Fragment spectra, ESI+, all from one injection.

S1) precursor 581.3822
++++, 50-100% | 377.1944 [C21H29O6+],389.1948 [C22H29O6+],581.3834 [C36H53O6+ (precursor)]
+++, 15-50% | 135.1165 [C10H15+],221.0807 [C12H13O4+],235.0962 [C13H15O4+],247.0961 [C14H15O4+],287.1272 [C17H19O4+],289.1429 [C17H21O4+],291.1585 [C17H23O4+],293.1384 [C16H21O5+],305.1378 [C17H21O5+],307.1534 [C17H23O5+],343.1899 [C21H27O4+],355.1904 [C22H27O4+],359.1842 [C21H27O5+],361.1997 [C21H29O5+],371.1851 [C22H27O5+],373.2003 [C22H29O5+],376.2109,411.2522 [C26H35O4+],427.2459 [C26H35O5+],445.2572 [C26H37O6+],457.2591 [C27H37O6+],495.3103 [C31H43O5+ (C5H10O lost)],509.3258 [C32H45O5+ (C4H8O lost)],513.3206 [C31H45O6+ (C5H8 lost)],563.3746
++, 4-15% | 133.1009 [C10H13+],275.1272 [C16H19O4+],277.1416 [C16H21O4+],341.1740 [C21H25O4+],357.2053 [C22H29O4+],409.2375 [C26H33O4+],439.2477 [C27H35O5+],497.3277
What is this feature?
Best ion formula, uncertain: C36H53O6+. Estimated probability 0.88. RT 8.9 min.

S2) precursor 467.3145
++++, 50-100% | 275.1273 [C16H19O4+]
++, 4-15% | 217.0857 [C13H13O3+],257.1167 [C16H17O3+],273.1480 [C17H21O3+],277.1425 [C16H21O4+],325.1792 [C21H25O3+],329.1745 [C20H25O4+],331.1896 [C20H27O4+],343.1899 [C21H27O4+],399.2519 [C25H35O4+ (C5H8 lost)],467.3139 [C30H43O4+ (precursor)]
+, 0-4% | 133.1009
Annotation?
Ion C30H43O4+, likely [M+H]+ of C30H42O4; structure open. Estimated probability 0.77. RT 9.0 min.
Possible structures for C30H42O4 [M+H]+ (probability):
  CC(C)=CCC1CC2(CC=C(C)C)C(=O)C(C(=O)C(C)C)(C(=O)C3=C2OC(C)(C)C=C3)C1(C)C (in silico) 0.12
  CC(C)=CCC1CC2(C)C(=O)C(C(=O)C(C)C)(C(=O)C3=C2OC(C)(C)C=C3)C1(C)CC=C(C)C 0.04
  none of these 0.84

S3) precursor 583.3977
++++, 50-100% | 391.2105 [C22H31O6+]
+++, 15-50% | 235.0961 [C13H15O4+],289.1430 [C17H21O4+],291.1584 [C17H23O4+],355.1897 [C22H27O4+],373.2001 [C22H29O5+]
++, 4-15% | 121.1009 [C9H13+],219.1012 [C13H15O3+],223.0963 [C12H15O4+],239.0910 [C12H15O5+],271.1325 [C17H19O3+],283.1323 [C18H19O3+],301.1430 [C18H21O4+],307.1533 [C17H23O5+],319.1524 [C18H23O5+],331.1896 [C20H27O4+],339.1945 [C22H27O3+],343.1897 [C21H27O4+],357.2051 [C22H29O4+],361.2001 [C21H29O5+],375.2154 [C22H31O5+],459.2742 [C27H39O6+]
+, 0-4% | 135.1167,207.1012,275.1636,277.1427,337.1787,341.1738,379.2101,445.2576
What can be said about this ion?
Ion C36H55O6+, likely [M+H]+ of C36H54O6; structure open. Estimated probability 0.91. RT 9.0 min.

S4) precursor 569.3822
++++, 50-100% | 377.1955 [C21H29O6+]
+++, 15-50% | 221.0806 [C12H13O4+],277.1431 [C16H21O4+],293.1381 [C16H21O5+],341.1744 [C21H25O4+],359.1847 [C21H27O5+]
++, 4-15% | 121.1009 [C9H13+],135.1168 [C10H15+],209.0805 [C11H13O4+],219.1014 [C13H15O3+],219.1376 [C14H19O2+],261.1120 [C15H17O4+],271.1324 [C17H19O3+],275.1276 [C16H19O4+],283.1324 [C18H19O3+],289.1429 [C17H21O4+],301.1432 [C18H21O4+],317.1747 [C19H25O4+],319.1540 [C18H23O5+],323.1640 [C21H23O3+],329.1743 [C20H25O4+],339.1951 [C22H27O3+],345.2053 [C21H29O4+],347.1848 [C20H27O5+],357.2053 [C22H29O4+],365.1951 [C20H29O6+],375.2155 [C22H31O5+],445.2580 [C26H37O6+]
+, 0-4% | 223.0961,237.1482,263.1273
Which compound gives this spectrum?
Ion C35H53O6+, likely [M+H]+ of C35H52O6; structure open. Estimated probability 0.97. RT 9.1 min.

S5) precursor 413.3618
++++, 50-100% | 413.3620 [C25H49O4+ (precursor)]
+++, 15-50% | 321.3144 [C22H41O+ (C3H8O3 lost)]
++, 4-15% | 95.0850 [C7H11+],97.1007 [C7H13+],109.1008 [C8H13+],111.1164 [C8H15+],121.1009 [C9H13+],123.1165 [C9H15+],125.0958 [C8H13O+],135.1165 [C10H15+],139.1115 [C9H15O+],149.1322 [C11H17+],153.1270 [C10H17O+],163.1479 [C12H19+],167.1427 [C11H19O+],177.1634 [C13H21+],181.1582 [C12H21O+],289.1430,303.3041 [C22H39+],395.3516 [C25H47O3+ (H2O lost)]
+, 0-4% | 93.0693 [C7H9+],97.0643 [C6H9O+],107.0852 [C8H11+],111.0801 [C7H11O+],115.0749 [C6H11O2+],125.1321 [C9H17+],129.0907 [C7H13O2+],137.1324 [C10H17+],143.1063 [C8H15O2+],157.1222 [C9H17O2+],191.1792 [C14H23+],195.1739 [C13H23O+],205.1947 [C15H25+],209.1895 [C14H25O+],219.2106 [C16H27+],223.2054 [C15H27O+]
Annotation?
Lipid MG 22:1 (C25H48O4, [M+H]+); chains and positions are not fixed. Estimated probability 0.92. RT 9.1 min.

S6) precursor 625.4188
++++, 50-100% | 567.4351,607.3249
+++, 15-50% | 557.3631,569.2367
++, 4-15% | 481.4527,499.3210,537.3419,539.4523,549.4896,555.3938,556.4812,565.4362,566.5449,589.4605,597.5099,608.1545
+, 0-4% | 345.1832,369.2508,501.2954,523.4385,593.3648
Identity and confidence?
Unassigned. RT 9.2 min.

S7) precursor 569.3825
++++, 50-100% | 377.1953 [C21H29O6+]
+++, 15-50% | 221.0806 [C12H13O4+],277.1429 [C16H21O4+],341.1741 [C21H25O4+],359.1844 [C21H27O5+]
++, 4-15% | 209.0803 [C11H13O4+],219.1013 [C13H15O3+],271.1326 [C17H19O3+],275.1275 [C16H19O4+],283.1325 [C18H19O3+],289.1429 [C17H21O4+],293.1380 [C16H21O5+],301.1429 [C18H21O4+],317.1740 [C19H25O4+],323.1639 [C21H23O3+],329.1748 [C20H25O4+],339.1949 [C22H27O3+],345.2052 [C21H29O4+],347.1844 [C20H27O5+],357.2051 [C22H29O4+],375.2155 [C22H31O5+],409.2362 [C26H33O4+],415.2474 [C25H35O5+],427.2482 [C26H35O5+],445.2582 [C26H37O6+]
+, 0-4% | 121.1008,133.1009,223.0968,259.1328,261.1116,275.1635,319.1531,483.3094
Annotation?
Ion C35H53O6+, likely [M+H]+ of C35H52O6; structure open. Estimated probability 0.97. RT 9.2 min.

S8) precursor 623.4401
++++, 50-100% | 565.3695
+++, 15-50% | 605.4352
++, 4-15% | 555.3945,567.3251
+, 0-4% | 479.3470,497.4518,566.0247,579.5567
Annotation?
No confident match or formula. RT 9.2 min.

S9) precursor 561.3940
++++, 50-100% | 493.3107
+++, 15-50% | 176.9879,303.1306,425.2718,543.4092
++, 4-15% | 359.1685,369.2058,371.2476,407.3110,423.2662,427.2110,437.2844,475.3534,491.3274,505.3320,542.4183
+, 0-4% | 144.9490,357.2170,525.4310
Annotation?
Unknown. RT 9.3 min.

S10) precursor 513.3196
++++, 50-100% | 513.3212 [C31H45O6+ (precursor)]
+++, 15-50% | 135.1166 [C10H15+],221.0805 [C12H13O4+],287.1275 [C17H19O4+],293.1379 [C16H21O5+],343.1898 [C21H27O4+],355.1902 [C22H27O4+],359.1853 [C21H27O5+],361.2002 [C21H29O5+],371.1846 [C22H27O5+],373.2002 [C22H29O5+],389.1949 [C22H29O6+],411.2526 [C26H35O4+],429.2621 [C26H37O5+ (C5H8O lost)],439.2469 [C27H35O5+ (C4H10O lost)],444.2497 [C26H36O6+•],457.2581 [C27H37O6+ (C4H8 lost)],495.3091 [C31H43O5+ (H2O lost)]
++, 4-15% | 133.1006 [C10H13+],221.1173 [C13H17O3+],239.0910 [C12H15O5+],257.1171 [C16H17O3+],259.1317 [C16H19O3+],269.1161 [C17H17O3+],271.2373,275.1273 [C16H19O4+],291.1579 [C17H23O4+],305.1381 [C17H21O5+],337.1796 [C22H25O3+],369.2060 [C23H29O4+],387.2156 [C23H31O5+],388.1870 [C22H28O6+•],393.2407 [C26H33O3+],421.2370,427.2484 [C26H35O5+ (C5H10O lost)],445.2579 [C26H37O6+ (C5H8 lost)]
What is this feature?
Ion formula C31H45O6+; adduct and structure open. Estimated probability 0.99. RT 9.3 min.

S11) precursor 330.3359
++++, 50-100% | 312.3016
+++, 15-50% | 274.1961
++, 4-15% | 260.2076,270.2776 [C17H36NO+ (C3H8O lost)],273.1738,283.3564,284.2013,288.2045,298.2024,302.2664,315.2485
+, 0-4% | 204.1459,247.0227,256.2903,285.2513,295.1853,324.0504
Annotation?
Ion formula C20H44NO2+; adduct and structure open. Estimated probability 0.95. RT 9.4 min.

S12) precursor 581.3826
++++, 50-100% | 377.1955 [C21H29O6+],389.1951 [C22H29O6+]
+++, 15-50% | 135.1167 [C10H15+],275.1275 [C16H19O4+],289.1428 [C17H21O4+],291.1585 [C17H23O4+],307.1532 [C17H23O5+],341.1744 [C21H25O4+],355.1902 [C22H27O4+],359.1846 [C21H27O5+],373.2005 [C22H29O5+],439.2464 [C27H35O5+],457.2584 [C27H37O6+],513.3215 [C31H45O6+ (C5H8 lost)],581.3845 [C36H53O6+ (precursor)]
++, 4-15% | 109.1010 [C8H13+],133.1010 [C10H13+],221.0805 [C12H13O4+],223.0966 [C12H15O4+],235.0966 [C13H15O4+],257.1171 [C16H17O3+],273.1119 [C16H17O4+],287.1270 [C17H19O4+],293.1375 [C16H21O5+],301.1430 [C18H21O4+],305.1379 [C17H21O5+],343.1898 [C21H27O4+],361.2003 [C21H29O5+],371.1847 [C22H27O5+],409.2376 [C26H33O4+],411.2513 [C26H35O4+],427.2473 [C26H35O5+],445.2590 [C26H37O6+],495.3091 [C31H43O5+ (C5H10O lost)],509.3261 [C32H45O5+ (C4H8O lost)],563.3739 [C36H51O5+ (H2O lost)]
Annotation?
Best ion formula, uncertain: C36H53O6+. Estimated probability 0.88. RT 9.4 min.

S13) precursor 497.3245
++++, 50-100% | 479.3155 [C31H43O4+ (H2O lost)],497.3264 [C31H45O5+ (precursor)]
+++, 15-50% | 104.1067,135.1167 [C10H15+],287.1276 [C17H19O4+],289.1430 [C17H21O4+],291.1588 [C17H23O4+],293.1384 [C16H21O5+],307.1529 [C17H23O5+],355.1908 [C22H27O4+],357.2051 [C22H29O4+],361.2005 [C21H29O5+],373.2003 [C22H29O5+],395.2575 [C26H35O3+],423.2523 [C27H35O4+ (C4H10O lost)],441.2634 [C27H37O5+ (C4H8 lost)],461.3051 [C31H41O3+ (2 H2O lost)]
++, 4-15% | 93.0696 [C7H9+],95.0851 [C7H11+],107.0852 [C8H11+],109.1008 [C8H13+],121.1011 [C9H13+],133.1010 [C10H13+],221.0805 [C12H13O4+],223.0964 [C12H15O4+],235.0961 [C13H15O4+],237.0755 [C12H13O5+],239.0915 [C12H15O5+],301.1440 [C18H21O4+],339.1958 [C22H27O3+],343.1902 [C21H27O4+],363.2176,405.2415,411.2520 [C26H35O4+ (C5H10O lost)],413.2669 [C26H37O4+ (C5H8O lost)],429.2629 [C26H37O5+ (C5H8 lost)]
Best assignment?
Ion formula C31H45O5+; adduct and structure open. Estimated probability 0.92. RT 9.4 min.

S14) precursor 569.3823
++++, 50-100% | 293.1380 [C16H21O5+],359.1844 [C21H27O5+],377.1940 [C21H29O6+]
+++, 15-50% | 135.1166 [C10H15+],221.0808 [C12H13O4+],261.1117 [C15H17O4+],275.1276 [C16H19O4+],277.1428 [C16H21O4+],329.1746 [C20H25O4+],341.1743 [C21H25O4+],347.1848 [C20H27O5+],357.2054 [C22H29O4+],365.1951 [C20H29O6+],375.2162 [C22H31O5+],376.2190,427.2463 [C26H35O5+],513.2242
++, 4-15% | 107.0853 [C8H11+],109.1008 [C8H13+],121.1005 [C9H13+],219.1012 [C13H15O3+],223.0968 [C12H15O4+],263.1270 [C15H19O4+],287.1277 [C17H19O4+],289.1427 [C17H21O4+],301.1426 [C18H21O4+],339.1945 [C22H27O3+],345.2056 [C21H29O4+],365.1362,397.2367 [C25H33O4+],409.2358 [C26H33O4+],415.2447,445.2569 [C26H37O6+],457.1612,483.3106 [C30H43O5+ (C5H10O lost)],501.3204 [C30H45O6+ (C5H8 lost)]
Which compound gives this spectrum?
Ion C35H53O6+, likely [M+H]+ of C35H52O6; structure open. Estimated probability 0.92. RT 9.5 min.

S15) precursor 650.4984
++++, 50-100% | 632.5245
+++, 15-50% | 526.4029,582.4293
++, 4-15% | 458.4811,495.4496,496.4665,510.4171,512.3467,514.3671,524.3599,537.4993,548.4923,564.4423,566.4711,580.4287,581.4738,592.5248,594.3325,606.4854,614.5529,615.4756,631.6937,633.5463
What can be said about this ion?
No annotation. RT 9.6 min.

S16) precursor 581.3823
++++, 50-100% | 307.1536 [C17H23O5+],355.1901 [C22H27O4+],373.2002 [C22H29O5+],377.1954 [C21H29O6+],389.1948 [C22H29O6+]
+++, 15-50% | 133.1009 [C10H13+],135.1165 [C10H15+],235.0963 [C13H15O4+],247.0960 [C14H15O4+],275.1276 [C16H19O4+],289.1429 [C17H21O4+],291.1588 [C17H23O4+],305.1377 [C17H21O5+],337.1801 [C22H25O3+],341.1743 [C21H25O4+],343.1902 [C21H27O4+],359.1847 [C21H27O5+],361.1993 [C21H29O5+],409.2366 [C26H33O4+],411.2519 [C26H35O4+],427.2471 [C26H35O5+],445.2571 [C26H37O6+],457.2573 [C27H37O6+],495.3101 [C31H43O5+ (C5H10O lost)],509.3259 [C32H45O5+ (C4H8O lost)],513.3209 [C31H45O6+ (C5H8 lost)],581.3813 [C36H53O6+ (precursor)]
++, 4-15% | 107.0852 [C8H11+],109.1009 [C8H13+],221.0801 [C12H13O4+],257.1167 [C16H17O3+],287.1276 [C17H19O4+],293.1371 [C16H21O5+],301.1427 [C18H21O4+],357.2032,439.2477 [C27H35O5+]
Which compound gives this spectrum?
Best ion formula, uncertain: C36H53O6+. Estimated probability 0.88. RT 9.6 min.

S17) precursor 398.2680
++++, 50-100% | 398.2687 [C25H36NO3+ (precursor)]
+++, 15-50% | 200.0705 [C12H10NO2+],380.2584 [C25H34NO2+ (H2O lost)]
+, 0-4% | 308.2946
Identity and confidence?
Ion C25H36NO3+, likely [M+H]+ of C25H35NO3; structure open. Estimated probability 0.98. RT 9.6 min.

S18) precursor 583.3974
++++, 50-100% | 391.2111 [C22H31O6+]
+++, 15-50% | 219.1014 [C13H15O3+],235.0963 [C13H15O4+],289.1431 [C17H21O4+],291.1586 [C17H23O4+],343.1900 [C21H27O4+],355.1901 [C22H27O4+],357.2052 [C22H29O4+],361.2004 [C21H29O5+],373.2003 [C22H29O5+],379.2109 [C21H31O6+]
++, 4-15% | 107.0851 [C8H11+],109.1009 [C8H13+],121.1011 [C9H13+],133.1010 [C10H13+],135.1167 [C10H15+],221.0807 [C12H13O4+],223.0964 [C12H15O4+],239.0912 [C12H15O5+],259.1326 [C16H19O3+],271.1326 [C17H19O3+],275.1274 [C16H19O4+],277.1430 [C16H21O4+],283.1327 [C18H19O3+],287.1274 [C17H19O4+],293.1380 [C16H21O5+],301.1431 [C18H21O4+],305.1380 [C17H21O5+],307.1536 [C17H23O5+],319.1520 [C18H23O5+],339.1949 [C22H27O3+],345.2059 [C21H29O4+],375.2160 [C22H31O5+],459.2730 [C27H39O6+],499.1971,583.4003 [C36H55O6+ (precursor)]
What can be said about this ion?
Ion C36H55O6+, likely [M+H]+ of C36H54O6; structure open. Estimated probability 0.91. RT 9.7 min.

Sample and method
Source given for the study: soil microbial community
MS platform: LTQ Orbitrap Velos Pro
Run details: treatment: rewetting with water to 19% gravimetric water; method: LC-MS/MS positive mode, reversed-phase lipidomics; material: arid grassland soil; time: 10 min after wet-up
Title: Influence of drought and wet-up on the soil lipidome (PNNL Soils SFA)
